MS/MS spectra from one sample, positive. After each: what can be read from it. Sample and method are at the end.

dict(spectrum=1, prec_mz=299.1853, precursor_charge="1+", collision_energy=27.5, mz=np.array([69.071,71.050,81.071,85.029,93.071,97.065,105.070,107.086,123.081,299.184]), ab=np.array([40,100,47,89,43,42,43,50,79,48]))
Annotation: Composition C16H27O5+; not identified further. (p = 0.91).
Peak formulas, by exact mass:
  299.184 = C16H27O5+ (precursor)
  123.081 = C8H11O+
  107.086 = C8H11+
  105.070 = C8H9+
  97.065 = C6H9O+
  93.071 = C7H9+
  85.029 = C4H5O2+
  81.071 = C6H9+
  71.050 = C4H7O+
  69.071 = C5H9+

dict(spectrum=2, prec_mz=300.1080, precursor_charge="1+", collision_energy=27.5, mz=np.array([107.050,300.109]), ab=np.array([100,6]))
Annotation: Composition C13H18NO7+; not identified further. (p = 0.92).
Peak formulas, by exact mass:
  300.109 = C13H18NO7+ (precursor)
  107.050 = C7H7O+

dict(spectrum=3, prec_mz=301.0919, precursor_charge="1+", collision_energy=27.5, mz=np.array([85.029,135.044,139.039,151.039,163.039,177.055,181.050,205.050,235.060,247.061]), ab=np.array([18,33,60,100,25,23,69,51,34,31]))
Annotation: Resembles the [M+H]+ spectrum of 2-(hydroxymethyl)-6-(3-hydroxy-5-methylphenoxy)oxane-3,4,5-triol (Cc1cc(O)cc(OC2OC(CO)C(O)C(O)C2O)c1, m/z 287.1125); the precursor differs by +O -H2. (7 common, 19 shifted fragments) So [M+H]+ of C13H16O8. The formula is firmer than the structure.
Peak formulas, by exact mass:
  247.061 = C13H11O5+
  235.060 = C12H11O5+
  205.050 = C11H9O4+
  181.050 = C9H9O4+
  177.055 = C10H9O3+
  163.039 = C9H7O3+
  151.039 = C8H7O3+
  139.039 = C7H7O3+
  135.044 = C8H7O2+
  85.029 = C4H5O2+

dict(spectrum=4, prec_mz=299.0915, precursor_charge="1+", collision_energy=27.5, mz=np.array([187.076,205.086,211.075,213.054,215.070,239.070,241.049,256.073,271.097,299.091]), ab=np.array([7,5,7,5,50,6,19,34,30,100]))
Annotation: Composition C17H15O5+; not identified further. (p = 1.00).
Peak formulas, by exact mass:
  299.091 = C17H15O5+ (precursor)
  271.097 = C16H15O4+
  256.073 = C15H12O4+•
  241.049 = C14H9O4+
  239.070 = C15H11O3+
  215.070 = C13H11O3+
  213.054 = C13H9O3+
  211.075 = C14H11O2+
  187.076 = C12H11O2+

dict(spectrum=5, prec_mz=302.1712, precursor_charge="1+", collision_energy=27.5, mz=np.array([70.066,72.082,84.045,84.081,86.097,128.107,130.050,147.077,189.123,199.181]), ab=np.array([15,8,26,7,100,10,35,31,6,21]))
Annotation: C13H24N3O5+; most likely C13H23N3O5 as [M+H]+. No structure assigned. Class: Carboxylic acids and derivatives. (p = 0.95).
Peak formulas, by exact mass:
  199.181 = C11H23N2O+
  189.123 = C8H17N2O3+
  147.077 = C5H11N2O3+
  130.050 = C5H8NO3+
  128.107 = C7H14NO+
  86.097 = C5H12N+
  84.081 = C5H10N+
  84.045 = C4H6NO+
  72.082 = C4H10N+
  70.066 = C4H8N+

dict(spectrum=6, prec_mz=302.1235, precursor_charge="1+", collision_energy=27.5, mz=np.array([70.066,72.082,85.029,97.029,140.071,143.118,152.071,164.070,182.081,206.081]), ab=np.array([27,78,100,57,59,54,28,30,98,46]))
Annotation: C13H20NO7+; most likely C13H19NO7 as [M+H]+. No structure assigned. (p = 0.91).
Candidates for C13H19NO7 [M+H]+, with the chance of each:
  26% CCC1=C(C)C(=O)N(C2OC(CO)C(O)C(O)C2O)C1=O
  74% something else
Peak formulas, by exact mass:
  206.081 = C11H12NO3+
  182.081 = C9H12NO3+
  164.070 = C9H10NO2+
  152.071 = C8H10NO2+
  140.071 = C7H10NO2+
  97.029 = C5H5O2+
  85.029 = C4H5O2+
  72.082 = C4H10N+
  70.066 = C4H8N+

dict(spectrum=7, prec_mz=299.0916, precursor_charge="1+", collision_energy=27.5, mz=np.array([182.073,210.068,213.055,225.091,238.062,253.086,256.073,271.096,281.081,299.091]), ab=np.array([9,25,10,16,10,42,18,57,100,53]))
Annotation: C17H15O5+; most likely C17H14O5 as [M+H]+. No structure assigned. (p = 0.84).
Peak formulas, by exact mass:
  299.091 = C17H15O5+ (precursor)
  281.081 = C17H13O4+
  271.096 = C16H15O4+
  256.073 = C15H12O4+•
  253.086 = C16H13O3+
  238.062 = C15H10O3+•
  225.091 = C15H13O2+
  213.055 = C13H9O3+
  210.068 = C14H10O2+•

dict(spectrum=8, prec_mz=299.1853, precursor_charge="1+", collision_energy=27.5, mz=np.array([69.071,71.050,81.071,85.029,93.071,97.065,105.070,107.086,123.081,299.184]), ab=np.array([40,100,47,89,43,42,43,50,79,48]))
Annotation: Composition C16H27O5+; not identified further. (p = 0.91).
Peak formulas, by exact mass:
  299.184 = C16H27O5+ (precursor)
  123.081 = C8H11O+
  107.086 = C8H11+
  105.070 = C8H9+
  97.065 = C6H9O+
  93.071 = C7H9+
  85.029 = C4H5O2+
  81.071 = C6H9+
  71.050 = C4H7O+
  69.071 = C5H9+

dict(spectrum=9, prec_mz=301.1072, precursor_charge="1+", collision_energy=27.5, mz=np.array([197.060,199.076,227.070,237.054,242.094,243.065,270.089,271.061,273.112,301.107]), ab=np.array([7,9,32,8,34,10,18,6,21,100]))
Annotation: C17H17O5+; most likely C17H16O5 as [M+H]+. No structure assigned. (p = 0.80).
Peak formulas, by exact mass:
  301.107 = C17H17O5+ (precursor)
  273.112 = C16H17O4+
  271.061 = C15H11O5+
  270.089 = C16H14O4+•
  243.065 = C14H11O4+
  242.094 = C15H14O3+•
  237.054 = C15H9O3+
  227.070 = C14H11O3+
  199.076 = C13H11O2+
  197.060 = C13H9O2+

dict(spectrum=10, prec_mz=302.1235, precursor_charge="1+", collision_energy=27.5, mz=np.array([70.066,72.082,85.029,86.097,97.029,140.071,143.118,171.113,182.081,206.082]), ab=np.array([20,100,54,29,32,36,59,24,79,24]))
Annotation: C13H20NO7+; most likely C13H19NO7 as [M+H]+. No structure assigned. (p = 0.91).
Candidates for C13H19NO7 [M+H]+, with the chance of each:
  26% CCC1=C(C)C(=O)N(C2OC(CO)C(O)C(O)C2O)C1=O
  74% something else
Peak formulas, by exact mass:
  206.082 = C11H12NO3+
  182.081 = C9H12NO3+
  140.071 = C7H10NO2+
  97.029 = C5H5O2+
  86.097 = C5H12N+
  85.029 = C4H5O2+
  72.082 = C4H10N+
  70.066 = C4H8N+

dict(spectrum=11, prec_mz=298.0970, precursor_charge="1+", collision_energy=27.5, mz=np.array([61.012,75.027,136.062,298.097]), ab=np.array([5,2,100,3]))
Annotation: Putatively 5'-methylthioadenosine (C11H15N5O3S, [M+H]+): CSCC1OC(n2cnc3c(N)ncnc32)C(O)C1O. Compound class: Nucleosides, nucleotides, and analogues > 5-deoxyribonucleosides.
Peak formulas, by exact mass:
  298.097 = C11H16N5O3S+ (precursor)
  136.062 = C5H6N5+ protonated adenine
  75.027 = C3H7S+
  61.012 = C2H5S+

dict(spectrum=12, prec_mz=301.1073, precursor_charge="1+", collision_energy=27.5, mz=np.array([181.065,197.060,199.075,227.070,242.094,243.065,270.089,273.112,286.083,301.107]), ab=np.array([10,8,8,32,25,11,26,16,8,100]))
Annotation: C17H17O5+; most likely C17H16O5 as [M+H]+. No structure assigned. (p = 0.80).
Peak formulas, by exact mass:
  301.107 = C17H17O5+ (precursor)
  273.112 = C16H17O4+
  270.089 = C16H14O4+•
  243.065 = C14H11O4+
  242.094 = C15H14O3+•
  227.070 = C14H11O3+
  199.075 = C13H11O2+
  197.060 = C13H9O2+
  181.065 = C13H9O+

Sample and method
Study organism: Arundina graminifolia
MS platform: Q Exactive
Project: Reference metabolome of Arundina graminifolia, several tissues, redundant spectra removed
